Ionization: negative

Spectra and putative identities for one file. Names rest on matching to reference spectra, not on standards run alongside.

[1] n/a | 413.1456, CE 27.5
413.1471;39 [C19H25O10- (precursor)] 237.0617;5 [C8H13O8-] 163.0403;13 [C9H7O3-] 161.0249;4 [C9H5O3-] 146.0331;5 145.0297;100 [C9H5O2-] 119.0503;9 [C8H7O-] 117.0348;24 [C8H5O-] 113.0248;2 101.0246;3 89.0247;3 85.0297;2 75.0088;4 [C2H3O3-] 73.0294;2 71.0138;4 [C3H3O2-] 59.0139;6 [C2H3O2-]
-> C19H25O10-; most likely C19H26O10 as [M-H]-. No structure assigned. Confidence 0.98.

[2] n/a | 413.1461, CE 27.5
413.1510;38 237.0619;30 [C8H13O8-] 193.0512;5 [C10H9O4-] 175.0403;10 [C10H7O3-] 163.0404;14 [C9H7O3-] 161.0249;8 [C9H5O3-] 160.0167;10 146.0332;5 145.0298;100 [C9H5O2-] 134.0378;7 133.0300;4 119.0505;8 [C8H7O-] 117.0349;24 [C8H5O-] 113.0247;12 [C5H5O3-] 101.0246;7 [C4H5O3-] 95.0140;4 89.0247;6 [C3H5O3-] 85.0296;9 [C4H5O2-] 75.0088;21 [C2H3O3-] 73.0296;3 71.0139;16 [C3H3O2-] 59.0139;10 [C2H3O2-]
-> C19H25O10-; most likely C19H26O10 as [M-H]-. No structure assigned. Confidence 0.93.

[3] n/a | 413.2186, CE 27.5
371.2079;3 101.0246;3 85.0295;2 71.0139;4 59.0139;100 [C2H3O2-]
-> C21H33O8-; most likely C21H34O8 as [M-H]-. No structure assigned. Confidence 0.98.
Structure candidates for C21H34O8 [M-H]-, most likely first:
CC(=O)OC1C(OC(C)CCC2C(C)=CC(=O)CC2(C)C)OC(CO)C(O)C1O (in silico): 10%
not listed: 90%

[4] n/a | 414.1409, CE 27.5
306.3117;17 239.0560;35 [C11H11O6-] 179.0352;34 [C9H7O4-] 171.0743;18 162.0564;18 [C9H8NO2-] 161.0247;100 [C9H5O3-] 153.0194;20 [C7H5O4-] 152.0117;39 [C7H4O4-•] 137.0248;55 [C7H5O3-] 136.0475;15 135.0457;76 [C8H7O2-] 133.0298;55 [C8H5O2-] 109.0296;61 [C6H5O2-] 108.0221;43 [C6H4O2-•] 101.0243;24 [C4H5O3-] 93.0352;22 [C6H5O-] 89.0246;32 [C3H5O3-] 85.0296;30 [C4H5O2-] 76.8720;15 73.0297;25 [C3H5O2-] 71.0141;46 [C3H3O2-] 59.0138;57 [C2H3O2-]
-> Best ion formula, uncertain: C18H24NO10-. Confidence 0.89.

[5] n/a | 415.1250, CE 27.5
415.1246;100 [C18H23O11- (precursor)] 397.1157;4 [C18H21O10- loss of H2O] 371.0987;9 [C16H19O10- loss of C2H4O] 269.1028;4 [C13H17O6-] 179.0349;3 167.0351;2 161.0455;3 161.0250;4 [C9H5O3-] 153.0196;28 [C7H5O4-] 152.0117;74 [C7H4O4-•] 151.0404;3 [C8H7O3-] 135.0453;7 [C8H7O2-] 123.0452;4 [C7H7O2-] 113.0243;4 [C5H5O3-] 109.0297;75 [C6H5O2-] 108.0219;73 [C6H4O2-•] 101.0246;5 [C4H5O3-] 85.0296;6 [C4H5O2-] 73.0295;12 [C3H5O2-] 72.9930;2 71.0138;8 [C3H3O2-] 59.0139;8 [C2H3O2-]
-> C18H23O11-; most likely C18H24O11 as [M-H]-. No structure assigned. Confidence 0.98.

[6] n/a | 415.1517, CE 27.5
415.1522;19 [C21H23N2O7- (precursor)] 383.1259;19 [C20H19N2O6- loss of CH4O] 356.1338;10 355.1302;100 [C19H19N2O5- loss of C2H4O2] 323.1042;41 [C18H15N2O4- loss of C3H8O3] 295.1093;11 [C17H15N2O3-] 279.1142;31 [C17H15N2O2-] 251.1190;25 [C16H15N2O-] 165.0195;9 [C8H5O4-] 160.0407;9 [C9H6NO2-] 158.0614;8 [C10H8NO-] 148.0402;7 [C8H6NO2-] 145.0296;6 [C9H5O2-] 135.0455;12 [C8H7O2-] 134.0614;60 [C8H8NO-] 132.0457;34 [C8H6NO-] 106.0664;8 [C7H8N-] 104.0507;8 [C7H6N-] 101.0245;10 [C4H5O3-] 89.0245;8 [C3H5O3-] 71.0139;15 [C3H3O2-] 59.0139;66 [C2H3O2-]
-> The ion is C21H23N2O7-. Confidence 0.98.

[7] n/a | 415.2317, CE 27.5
415.2313;12 [C25H35O3S- (precursor)] 338.2209;13 337.2174;100 [C23H29O2- loss of C2H6OS] 309.2222;2 187.1126;2 163.1125;2 147.0817;2 77.0067;74 [C2H5OS-] 74.9910;6 [C2H3OS-]
-> The ion is C25H35O3S-. Confidence 0.92.

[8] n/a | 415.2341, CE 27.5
254.0669;5 179.0352;4 [C9H7O4-] 165.0195;16 [C8H5O4-] 163.0402;6 [C9H7O3-] 161.0459;4 161.0247;14 [C9H5O3-] 150.0558;4 145.0298;8 [C9H5O2-] 135.0455;10 [C8H7O2-] 133.0298;4 [C8H5O2-] 125.0241;4 [C6H5O3-] 119.0504;4 119.0350;3 113.0247;12 [C5H5O3-] 101.0245;15 [C4H5O3-] 95.0140;4 89.0245;12 [C3H5O3-] 85.0296;8 [C4H5O2-] 83.0140;4 73.0296;9 [C3H5O2-] 71.0139;21 [C3H3O2-] 59.0139;100 [C2H3O2-]
-> Best ion formula, uncertain: C21H35O8-. Confidence 0.75.

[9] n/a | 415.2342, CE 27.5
415.2366;7 [C21H35O8- (precursor)] 383.1268;2 355.1302;4 323.1048;3 161.0459;5 [C6H9O5-] 161.0251;4 135.0460;3 134.0615;4 125.0248;2 119.0354;3 113.0247;7 [C5H5O3-] 101.0246;11 [C4H5O3-] 89.0247;6 [C3H5O3-] 85.0295;7 [C4H5O2-] 83.0141;2 73.0295;5 [C3H5O2-] 71.0139;15 [C3H3O2-] 59.0139;100 [C2H3O2-]
-> C21H35O8-; most likely C21H36O8 as [M-H]-. No structure assigned. Confidence 0.93.

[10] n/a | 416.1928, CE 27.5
357.1552;11 [C17H25O8- loss of C2H5NO] 197.0457;11 [C9H9O5-] 179.0350;11 [C9H7O4-] 175.0400;15 [C10H7O3-] 162.0289;5 161.0456;33 [C6H9O5-] 161.0247;15 [C9H5O3-] 149.0458;16 [C5H9O5-] 139.0765;12 [C8H11O2-] 136.0484;5 135.0455;36 [C8H7O2-] 133.0298;5 [C8H5O2-] 123.0455;6 [C7H7O2-] 113.0246;13 [C5H5O3-] 101.0244;23 [C4H5O3-] 99.0087;9 [C4H3O3-] 89.0246;30 [C3H5O3-] 85.0295;14 [C4H5O2-] 73.0295;13 [C3H5O2-] 72.9931;11 [C2HO3-] 71.0139;39 [C3H3O2-] 59.0139;100 [C2H3O2-]
-> Ion C19H30NO9-; neutral C19H31NO9, RDBE 5; structure open.

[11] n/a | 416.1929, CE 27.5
331.1764;14 [C16H27O7- loss of C3H3NO2] 305.3187;6 273.1721;14 161.0466;8 [C6H9O5-] 161.0243;16 [C9H5O3-] 135.0454;12 [C8H7O2-] 119.0353;7 [C4H7O4-] 101.0247;27 [C4H5O3-] 89.0244;9 [C3H5O3-] 85.0301;6 [C4H5O2-] 83.0144;8 [C4H3O2-] 73.0296;8 [C3H5O2-] 71.0141;25 [C3H3O2-] 59.0139;100 [C2H3O2-] 57.0346;9 [C3H5O-]
-> The ion is C19H30NO9-. Confidence 0.98.

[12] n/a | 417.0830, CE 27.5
417.0820;4 [C20H17O10- (precursor)] 373.0929;3 [C19H17O8- loss of CO2] 237.0409;2 [C11H9O6-] 197.0457;29 [C9H9O5-] 193.0512;3 [C10H9O4-] 179.0351;15 [C9H7O4- caffeate] 176.0435;4 175.0402;100 [C10H7O3-] 174.0324;7 158.0374;7 157.0297;6 149.0609;5 [C9H9O2-] 147.0454;14 [C9H7O2-] 135.0454;21 [C8H7O2-] 129.0349;2 [C9H5O-] 123.0453;11 [C7H7O2-] 119.0505;2 [C8H7O-] 72.9932;23 [C2HO3-]
-> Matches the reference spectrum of Salvianolic acid D. Formula C20H18O10, ion [M-H]-, structure O=C(O)Cc1c(C=CC(=O)OC(Cc2ccc(O)c(O)c2)C(=O)O)ccc(O)c1O.

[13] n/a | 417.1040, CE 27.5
417.1038;100 [C17H21O12- (precursor)] 313.0559;2 181.0869;8 [C10H13O3-] 169.0131;6 168.0066;71 [C7H4O5-•] 166.0637;11 [C9H10O3-•] 151.0028;2 149.9960;32 137.0245;4 [C7H5O3-] 135.0455;4 [C8H7O2-] 125.0246;56 [C6H5O3-] 124.0168;31 [C6H4O3-•] 123.0090;9 121.0296;4 [C7H5O2-] 107.0138;3 103.0401;3 [C4H7O3-] 97.0294;3 [C5H5O2-] 85.0294;2 73.0296;4 [C3H5O2-] 71.0138;4 [C3H3O2-] 69.0344;2 59.0140;4 [C2H3O2-]
-> Ion C17H21O12-; neutral C17H22O12, RDBE 7; structure open.

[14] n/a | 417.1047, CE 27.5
417.1037;79 [C17H21O12- (precursor)] 385.0794;5 [C16H17O11- loss of CH4O] 341.0875;4 [C15H17O9- loss of C2H4O3] 295.1030;4 239.0562;7 [C11H11O6-] 237.0616;31 [C8H13O8-] 219.0508;6 [C8H11O7-] 197.0457;43 [C9H9O5-] 183.0301;8 [C8H7O5-] 182.0220;7 153.0559;22 [C8H9O3-] 139.0400;5 [C7H7O3-] 138.0327;5 135.0454;17 123.0089;6 121.0297;100 [C7H5O2-] 101.0247;7 [C4H5O3-] 89.0243;4 [C3H5O3-] 85.0294;4 [C4H5O2-] 75.0088;64 [C2H3O3-] 71.0139;16 [C3H3O2-] 59.0139;11 [C2H3O2-]
-> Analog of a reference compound (COc1cc(C(=O)OCC2OC(OC(C)(C)C(=O)O)C(O)C(O)C2O)cc(OC)c1O); mass difference -28.0313, -C2H4. (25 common, 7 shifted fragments) Formula C17H22O12, [M-H]-. Treat the relationship as a lead only.

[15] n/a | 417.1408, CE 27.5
295.1035;6 [C11H19O9-] 239.0562;3 237.0617;12 [C8H13O8-] 197.0458;15 [C9H9O5-] 183.0299;4 182.0221;2 175.0615;2 163.0399;2 153.0561;9 [C8H9O3-] 151.0615;5 [C5H11O5-] 135.0454;19 [C8H7O2-] 123.0090;3 122.0330;4 121.0297;100 [C7H5O2-] 113.0247;3 101.0245;5 [C4H5O3-] 89.0247;4 85.0298;3 75.0088;20 [C2H3O3-] 73.0296;2 71.0139;8 [C3H3O2-] 59.0139;9 [C2H3O2-]
-> C18H25O11-; most likely C18H26O11 as [M-H]-. No structure assigned. Confidence 0.93.
Structure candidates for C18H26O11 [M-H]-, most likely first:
O=C(OCC1OC(OCC(O)C(O)C(O)CO)C(O)C(O)C1O)c1ccccc1 (in silico): 13%
not listed: 87%

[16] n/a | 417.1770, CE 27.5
358.1609;3 357.1558;21 [C17H25O8- loss of C2H4O2] 197.0459;2 179.0566;6 [C6H11O6-] 177.0919;5 [C11H13O2-] 175.0400;4 [C10H7O3-] 161.0457;20 [C6H9O5-] 143.0356;2 135.0453;5 [C8H7O2-] 123.0452;7 [C7H7O2-] 119.0351;10 [C4H7O4-] 113.0245;10 [C5H5O3-] 101.0246;17 [C4H5O3-] 89.0245;25 [C3H5O3-] 85.0296;7 [C4H5O2-] 73.0295;5 [C3H5O2-] 72.9932;3 71.0138;22 [C3H3O2-] 69.9251;2 61.9883;6 59.0138;100 [C2H3O2-]
-> The ion is C19H29O10-. Confidence 1.00.

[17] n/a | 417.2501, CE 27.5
417.2503;44 [C21H37O8- (precursor)] 255.1973;3 179.0566;4 [C6H11O6-] 161.0458;53 [C6H9O5-] 159.0302;8 [C6H7O5-] 143.0352;6 [C6H7O4-] 135.0454;4 119.0351;15 [C4H7O4-] 113.0246;41 [C5H5O3-] 101.0245;73 [C4H5O3-] 99.0089;10 [C4H3O3-] 95.0140;8 [C5H3O2-] 89.0246;39 [C3H5O3-] 87.0088;4 85.0296;38 [C4H5O2-] 83.0139;10 [C4H3O2-] 73.0296;27 [C3H5O2-] 72.9933;2 71.0139;100 [C3H3O2-] 59.0139;83 [C2H3O2-] 57.0345;6 [C3H5O-] 55.0188;6 [C3H3O-]
-> C21H37O8-; most likely C21H38O8 as [M-H]-. No structure assigned. Class: Prenol lipids. Confidence 0.98.

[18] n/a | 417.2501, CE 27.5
417.2503;44 [C21H37O8- (precursor)] 255.1973;3 179.0566;4 [C6H11O6-] 161.0458;53 [C6H9O5-] 159.0302;8 [C6H7O5-] 143.0352;6 [C6H7O4-] 135.0454;4 119.0351;15 [C4H7O4-] 113.0246;41 [C5H5O3-] 101.0245;73 [C4H5O3-] 99.0089;10 [C4H3O3-] 95.0140;8 [C5H3O2-] 89.0246;39 [C3H5O3-] 87.0088;4 85.0296;38 [C4H5O2-] 83.0139;10 [C4H3O2-] 73.0296;27 [C3H5O2-] 72.9933;2 71.0139;100 [C3H3O2-] 59.0139;83 [C2H3O2-] 57.0345;6 [C3H5O-] 55.0188;6 [C3H3O-]
-> C21H37O8-; most likely C21H38O8 as [M-H]-. No structure assigned. Class: Prenol lipids. Confidence 0.98.

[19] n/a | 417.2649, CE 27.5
417.2651;100 [C25H37O5- (precursor)] 400.2564;5 399.2539;30 [C25H35O4- loss of H2O] 381.2431;3 [C25H33O3- loss of 2 H2O] 356.2685;7 355.2645;50 [C24H35O2- loss of CH2O3] 337.2516;3 327.2680;2 245.1914;2 [C17H25O-] 236.9943;2 212.1391;2 179.0365;2 135.0458;2 [C8H7O2-] 97.0659;2
-> C25H37O5-; most likely C25H38O5 as [M-H]-. No structure assigned. Confidence 0.87.

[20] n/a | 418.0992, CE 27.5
358.1590;3 281.0933;3 198.0490;4 197.0459;7 [C9H9O5-] 179.0356;6 [C9H7O4-] 176.0442;5 175.0400;9 [C10H7O3-] 161.0457;10 [C6H9O5-] 161.0241;6 [C9H5O3-] 139.0764;3 136.0493;3 135.0455;21 [C8H7O2-] 123.0453;3 113.0245;4 101.0246;8 [C4H5O3-] 85.0295;4 73.0295;5 [C3H5O2-] 72.9932;8 [C2HO3-] 71.0138;11 [C3H3O2-] 61.9883;100 60.0172;4 59.0138;59 [C2H3O2-]
-> Formula only (level 4): ion C16H20NO12-; adduct uncertain.
